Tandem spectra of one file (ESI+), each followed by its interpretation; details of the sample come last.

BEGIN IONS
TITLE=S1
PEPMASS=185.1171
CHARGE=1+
70.0658 73
71.0498 816 C4H7O+ (C6H10O2 lost)
79.0548 517 C6H7+ (C4H10O3 lost)
81.0705 480 C6H9+ (C4H8O3 lost)
83.0498 124 C5H7O+ (C5H10O2 lost)
83.0861 272 C6H11+ (C4H6O3 lost)
85.0290 187 C4H5O2+ (C6H12O lost)
91.0548 137 C7H7+ (C3H10O3 lost)
93.0704 822 C7H9+ (C3H8O3 lost)
95.0860 247 C7H11+ (C3H6O3 lost)
97.0653 139 C6H9O+ (C4H8O2 lost)
97.1016 309 C7H13+ (C3H4O3 lost)
98.0603 68
105.0705 130 C8H9+ (C2H8O3 lost)
107.0859 435 C8H11+ (C2H6O3 lost)
109.0650 64 C7H9O+ (C3H8O2 lost)
109.1014 78 C8H13+ (C2H4O3 lost)
114.9565 59
115.9641 49
116.9723 174
117.9799 139
120.9652 207
121.1014 604 C9H13+ (CH2O2 + H2O lost)
123.0806 46 C8H11O+ (C2H6O2 lost)
125.0963 449 C8H13O+ (C2H4O2 lost)
131.0856 183 C10H11+ (3 H2O lost)
132.9670 80
133.9747 43
139.1118 999 C9H15O+ (CH2O2 lost)
140.0703 72
143.0855 59
144.0652 85
149.0712 43
149.0962 347 C10H13O+ (2 H2O lost)
167.1066 124 C10H15O2+ (H2O lost)
185.1172 355 precursor
END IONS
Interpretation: Ion formula C10H17O3+; adduct and structure open. It comes off at 731 s.

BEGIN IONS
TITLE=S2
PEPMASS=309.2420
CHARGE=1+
71.0862 521 C5H11+
79.0548 346 C6H7+
81.0705 999 C6H9+
83.0862 475 C6H11+
84.0895 147
85.1020 202 C6H13+
91.0549 180 C7H7+
93.0704 553 C7H9+
95.0496 138 C6H7O+
95.0861 895 C7H11+
97.0654 190 C6H9O+
97.1017 295 C7H13+
99.0809 516 C6H11O+
105.0702 196 C8H9+
107.0861 449 C8H11+
109.1016 592 C8H13+
111.0808 153 C7H11O+ (C12H22O2 lost)
111.1172 146 C8H15+ (C11H18O3 lost)
113.0965 154 C7H13O+ (C12H20O2 lost)
119.0858 196 C9H11+ (C10H22O3 lost)
121.1014 379 C9H13+ (C10H20O3 lost)
123.0420 195
123.1172 213 C9H15+ (C10H18O3 lost)
125.0963 196 C8H13O+ (C11H20O2 lost)
131.0857 161 C10H11+ (C9H22O3 lost)
133.1015 295 C10H13+ (C9H20O3 lost)
135.1172 295 C10H15+ (C9H18O3 lost)
147.1168 204 C11H15+ (C8H18O3 lost)
149.1325 259 C11H17+ (C8H16O3 lost)
195.1380 143 C12H19O2+ (C7H14O lost)
237.1093 261
261.2213 228 C18H29O+ (CH4O2 lost)
275.2005 206 C18H27O2+ (CH6O lost)
276.2768 136
279.2311 634
293.2116 359 C18H29O3+ (CH4 lost)
END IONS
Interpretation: Ion formula C19H33O3+; adduct and structure open. It comes off at 745 s.

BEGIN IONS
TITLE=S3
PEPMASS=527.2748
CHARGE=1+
93.0705 64 C7H9+
100.0397 171 C4H6NO2+
107.0859 89 C8H11+
109.1015 90 C8H13+
121.1014 123 C9H13+
138.0550 70 C7H8NO2+
144.0291 169 C5H6NO4+
147.1169 111 C11H15+
154.0499 195 C7H8NO3+
157.0648 61 C11H9O+
175.1118 98 C12H15O+
183.0803 73 C13H11O+
197.0957 59 C14H13O+
209.1324 96 C16H17+
227.1431 109 C16H19O+
242.0811 59 C14H12NO3+
249.1637 133 C19H21+
253.1582 99 C18H21O+
267.1740 134 C19H23O+
277.1586 254 C20H21O+
291.1737 107
295.1696 71 C20H23O2+
301.1586 75 C22H21O+
319.1692 183 C22H23O2+
350.1749 173 C22H24NO3+ (C7H15NO4 lost)
372.1958 65
382.1792 81
390.2064 166 C25H28NO3+ (C4H11NO4 lost)
400.1904 265 C26H26NO3+ (C3H13NO4 lost)
418.2011 544 C26H28NO4+ (C3H11NO3 lost)
435.2279 95 C26H31N2O4+ (C3H8O3 lost)
436.2115 186 C26H30NO5+ (C3H9NO2 lost)
453.2388 65 C26H33N2O5+ (C3H6O2 lost)
473.2430 193 C29H33N2O4+ (3 H2O lost)
491.2540 999 C29H35N2O5+ (2 H2O lost)
509.2646 525 C29H37N2O6+ (H2O lost)
END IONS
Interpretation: C29H39N2O7+; most likely C29H38N2O7 as [M+H]+. No structure assigned. It comes off at 711 s.
Ranked candidates for C29H38N2O7 [M+H]+: 10-epi-hydroxymaltophilin, CCC1CC2CC3C4CC=CC(=O)NCCC(O)C5NC(=O)C(=C(O)C=CC4CC(=O)C3C2(O)C1C)C5=O, p=0.18; something else, p=0.82

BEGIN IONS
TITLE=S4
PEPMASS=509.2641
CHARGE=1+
81.0705 163 C6H9+
91.0547 245 C7H7+
93.0703 226 C7H9+
100.0397 568 C4H6NO2+
105.0703 266 C8H9+
107.0860 236 C8H11+
109.1016 174 C8H13+
119.0856 177 C9H11+
121.1012 162 C9H13+
131.0858 142 C10H11+
138.0551 139 C7H8NO2+
142.0498 222 C6H8NO3+
144.0291 370 C5H6NO4+
147.1168 443 C11H15+
154.0500 353 C7H8NO3+
159.0802 142 C11H11O+
183.0803 163 C13H11O+
209.1322 151 C16H17+
227.1432 151 C16H19O+
249.1636 292 C19H21+
253.1592 138 C18H21O+
267.1740 377 C19H23O+
277.1588 339 C20H21O+
291.1728 149
295.1691 187 C20H23O2+
319.1693 276 C22H23O2+ (C7H14N2O4 lost)
350.1750 460 C22H24NO3+ (C7H13NO3 lost)
372.1954 137 C25H26NO2+ (C4H11NO4 lost)
390.2060 406 C25H28NO3+ (C4H9NO3 lost)
400.1904 408 C26H26NO3+ (C3H11NO3 lost)
418.2007 999 C26H28NO4+ (C3H9NO2 lost)
436.2121 394 C26H30NO5+ (C3H7NO lost)
462.2262 167
473.2438 285 C29H33N2O4+ (2 H2O lost)
491.2548 826 C29H35N2O5+ (H2O lost)
509.2630 419 precursor
END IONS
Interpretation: Ion formula C29H37N2O6+; adduct and structure open. It comes off at 748 s.

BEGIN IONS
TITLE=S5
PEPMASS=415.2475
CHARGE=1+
79.0548 42 C6H7+
81.0705 71 C6H9+
91.0546 79 C7H7+
93.0704 112 C7H9+
95.0497 126 C6H7O+
95.0861 91 C7H11+
105.0703 122 C8H9+
107.0859 131 C8H11+
109.0652 93 C7H9O+
109.1015 86 C8H13+
117.0702 40 C9H9+
119.0858 999 C9H11+
121.0652 64 C8H9O+
121.1014 63 C9H13+
123.0423 40
123.0808 74 C8H11O+
131.0857 41 C10H11+
133.1014 137 C10H13+
143.0858 74 C11H11+
145.1015 78 C11H13+
149.0958 49 C10H13O+
161.0963 194 C11H13O+
173.1329 43 C13H17+
181.0494 44 C9H9O4+
189.1279 44 C13H17O+
207.1017 42 C12H15O3+
219.1378 70 C14H19O2+ (C11H16O3 lost)
275.1099 47
END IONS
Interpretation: Ion formula C25H35O5+; adduct and structure open. It comes off at 733 s.

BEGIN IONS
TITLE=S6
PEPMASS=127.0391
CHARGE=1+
71.0499 78 C4H7O+ (C2O2 lost)
81.0341 114 C5H5O+ (CH2O2 lost)
81.0705 24
83.0133 10 C4H3O2+ (C2H4O lost)
83.0496 11 C5H7O+ (CO2 lost)
85.0290 12 C4H5O2+ (C2H2O lost)
99.0445 50 C5H7O2+ (CO lost)
109.0288 165 C6H5O2+ (H2O lost)
109.0653 10
109.1015 15
110.0243 7
127.0392 999 precursor
END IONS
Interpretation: Ion formula C6H7O3+; adduct and structure open. It comes off at 720 s.

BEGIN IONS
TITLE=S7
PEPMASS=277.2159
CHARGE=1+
71.0862 83 C5H11+
79.0548 435 C6H7+ (C12H22O2 lost)
81.0704 354 C6H9+ (C12H20O2 lost)
83.0861 92 C6H11+ (C12H18O2 lost)
91.0547 167 C7H7+ (C11H22O2 lost)
93.0703 714 C7H9+ (C11H20O2 lost)
95.0496 64 C6H7O+ (C12H22O lost)
95.0859 317 C7H11+ (C11H18O2 lost)
97.1016 52 C7H13+ (C11H16O2 lost)
99.0808 81 C6H11O+ (C12H18O lost)
105.0702 156 C8H9+ (C10H20O2 lost)
107.0858 515 C8H11+ (C10H18O2 lost)
109.1014 132 C8H13+ (C10H16O2 lost)
117.0699 45 C9H9+ (C9H20O2 lost)
119.0857 143 C9H11+ (C9H18O2 lost)
121.1013 436 C9H13+ (C9H16O2 lost)
131.0856 70 C10H11+ (C8H18O2 lost)
133.1012 151 C10H13+ (C8H16O2 lost)
134.9818 275
135.1168 490 C10H15+ (C8H14O2 lost)
143.1066 127 C8H15O2+ (C10H14 lost)
145.1011 75 C11H13+ (C7H16O2 lost)
147.1167 108 C11H15+ (C7H14O2 lost)
149.1324 234 C11H17+ (C7H12O2 lost)
151.1117 48 C10H15O+ (C8H14O lost)
159.1168 61 C12H15+ (C6H14O2 lost)
161.1324 92 C12H17+ (C6H12O2 lost)
163.1118 47 C11H15O+ (C7H14O lost)
163.1479 68 C12H19+ (C6H10O2 lost)
171.1165 45
179.1429 92 C12H19O+ (C6H10O lost)
187.1479 42 C14H19+ (C4H10O2 lost)
235.1691 54 C15H23O2+ (C3H6 lost)
241.1947 48 C18H25+ (2 H2O lost)
259.2056 98 C18H27O+ (H2O lost)
277.2159 999 precursor
END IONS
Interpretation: Ion formula C18H29O2+; adduct and structure open. It comes off at 742 s.

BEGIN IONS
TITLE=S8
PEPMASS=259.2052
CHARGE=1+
71.0861 70 C5H11+ (C13H16O lost)
79.0549 139 C6H7+ (C12H20O lost)
81.0706 173 C6H9+ (C12H18O lost)
83.0861 68 C6H11+ (C12H16O lost)
91.0548 201 C7H7+ (C11H20O lost)
93.0704 89 C7H9+ (C11H18O lost)
95.0861 140 C7H11+ (C11H16O lost)
99.0810 88 C6H11O+ (C12H16 lost)
105.0703 947 C8H9+ (C10H18O lost)
107.0859 77 C8H11+ (C10H16O lost)
109.1016 70 C8H13+ (C10H14O lost)
117.0703 312 C9H9+ (C9H18O lost)
119.0856 226 C9H11+ (C9H16O lost)
121.1014 80 C9H13+ (C9H14O lost)
125.0964 118 C8H13O+ (C10H14 lost)
129.0699 157 C10H9+ (C8H18O lost)
131.0857 345 C10H11+ (C8H16O lost)
133.1013 210 C10H13+ (C8H14O lost)
134.9816 106
135.1167 68 C10H15+ (C8H12O lost)
138.0550 87
139.0586 125
143.0856 363 C11H11+ (C7H16O lost)
145.1012 293 C11H13+ (C7H14O lost)
147.1169 469 C11H15+ (C7H12O lost)
157.1012 182 C12H13+ (C6H14O lost)
159.1170 220 C12H15+ (C6H12O lost)
161.1326 456 C12H17+ (C6H10O lost)
171.1169 207 C13H15+ (C5H12O lost)
173.1326 356 C13H17+ (C5H10O lost)
175.1484 174 C13H19+ (C5H8O lost)
185.1325 300 C14H17+ (C4H10O lost)
187.1483 61 C14H19+ (C4H8O lost)
199.1484 203 C15H19+ (C3H8O lost)
241.1951 584 C18H25+ (H2O lost)
259.2056 999 precursor
END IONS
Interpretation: Ion formula C18H27O+; adduct and structure open. Class: Fatty Acyls. It comes off at 732 s.

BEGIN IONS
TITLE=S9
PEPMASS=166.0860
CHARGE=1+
103.0547 58 C8H7+ (CH5NO2 lost)
115.9644 71
120.0810 999 C8H10N+ (CH2O2 lost)
124.0871 103
142.9668 47
166.0858 47 precursor
END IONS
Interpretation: Ion formula C9H12NO2+; adduct and structure open. Class: Carboxylic acids and derivatives. It comes off at 701 s.

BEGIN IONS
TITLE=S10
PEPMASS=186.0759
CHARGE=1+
70.0657 67 C4H8N+ (C4H4O4 lost)
80.0501 62 C5H6N+ (C3H6O4 lost)
84.0450 279 C4H6NO+ (C4H6O3 lost)
85.0289 742 C4H5O2+ (C4H7NO2 lost)
96.0448 194 C5H6NO+ (C3H6O3 lost)
98.0604 113 C5H8NO+ (C3H4O3 lost)
99.0442 72 C5H7O2+ (C3H5NO2 lost)
108.0446 44 C6H6NO+ (C2H6O3 lost)
109.0288 52 C6H5O2+ (C2H7NO2 lost)
112.0757 75 C6H10NO+ (C2H2O3 lost)
114.0552 999 C5H8NO2+ (C3H4O2 lost)
116.1073 250
122.0239 48 C6H4NO2+ (C2H8O2 lost)
126.0551 871 C6H8NO2+ (C2H4O2 lost)
127.0389 91 C6H7O3+ (C2H5NO lost)
138.0550 238 C7H8NO2+ (CH4O2 lost)
140.0703 217 C7H10NO2+ (CH2O2 lost)
140.1069 211
144.0654 150 C6H10NO3+ (C2H2O lost)
145.0497 67 C6H9O4+ (C2H3N lost)
150.0551 45 C8H8NO2+ (2 H2O lost)
168.0652 109 C8H10NO3+ (H2O lost)
186.0761 824 precursor
END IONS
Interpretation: Ion formula C8H12NO4+; adduct and structure open. It comes off at 709 s.

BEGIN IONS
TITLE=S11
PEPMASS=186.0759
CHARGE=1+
70.0658 46 C4H8N+ (C4H4O4 lost)
71.0499 44 C4H7O+ (C4H5NO3 lost)
80.0501 56 C5H6N+ (C3H6O4 lost)
84.0450 227 C4H6NO+ (C4H6O3 lost)
85.0290 673 C4H5O2+ (C4H7NO2 lost)
96.0450 81 C5H6NO+ (C3H6O3 lost)
98.0606 134 C5H8NO+ (C3H4O3 lost)
99.0445 97 C5H7O2+ (C3H5NO2 lost)
108.0448 43 C6H6NO+ (C2H6O3 lost)
112.0761 60 C6H10NO+ (C2H2O3 lost)
113.0472 43
114.0553 999 C5H8NO2+ (C3H4O2 lost)
116.1074 64
126.0551 831 C6H8NO2+ (C2H4O2 lost)
127.0392 62 C6H7O3+ (C2H5NO lost)
138.0549 219 C7H8NO2+ (CH4O2 lost)
140.0342 110 C6H6NO3+ (C2H6O lost)
140.0706 181 C7H10NO2+ (CH2O2 lost)
140.1068 237
140.1437 45
144.0656 200 C6H10NO3+ (C2H2O lost)
145.0496 100 C6H9O4+ (C2H3N lost)
168.0656 111 C8H10NO3+ (H2O lost)
186.0762 713 precursor
END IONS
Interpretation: Ion formula C8H12NO4+; adduct and structure open. It comes off at 737 s.

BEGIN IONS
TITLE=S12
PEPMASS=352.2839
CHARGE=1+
72.0449 53 C3H6NO+
81.0705 344 C6H9+
83.0861 177 C6H11+
95.0860 385 C7H11+
97.1017 109 C7H13+
100.0398 318 C4H6NO2+
107.0860 42 C8H11+
109.1015 255 C8H13+
123.1170 103 C9H15+
124.0066 74
252.2317 46
252.2687 210 C17H34N+ (C4H4O3 lost)
316.2633 192 C21H34NO+ (2 H2O lost)
334.2397 117
334.2742 999 C21H36NO2+ (H2O lost)
352.2850 238 precursor
END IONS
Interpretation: Ion formula C21H38NO3+; adduct and structure open. Class: Fatty Acyls. It comes off at 694 s.

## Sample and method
Species: Streptomyces clavuligerus
Mass spectrometer: Q Exactive
Extract: methanol
Genotype: nocE overexpression
Dataset: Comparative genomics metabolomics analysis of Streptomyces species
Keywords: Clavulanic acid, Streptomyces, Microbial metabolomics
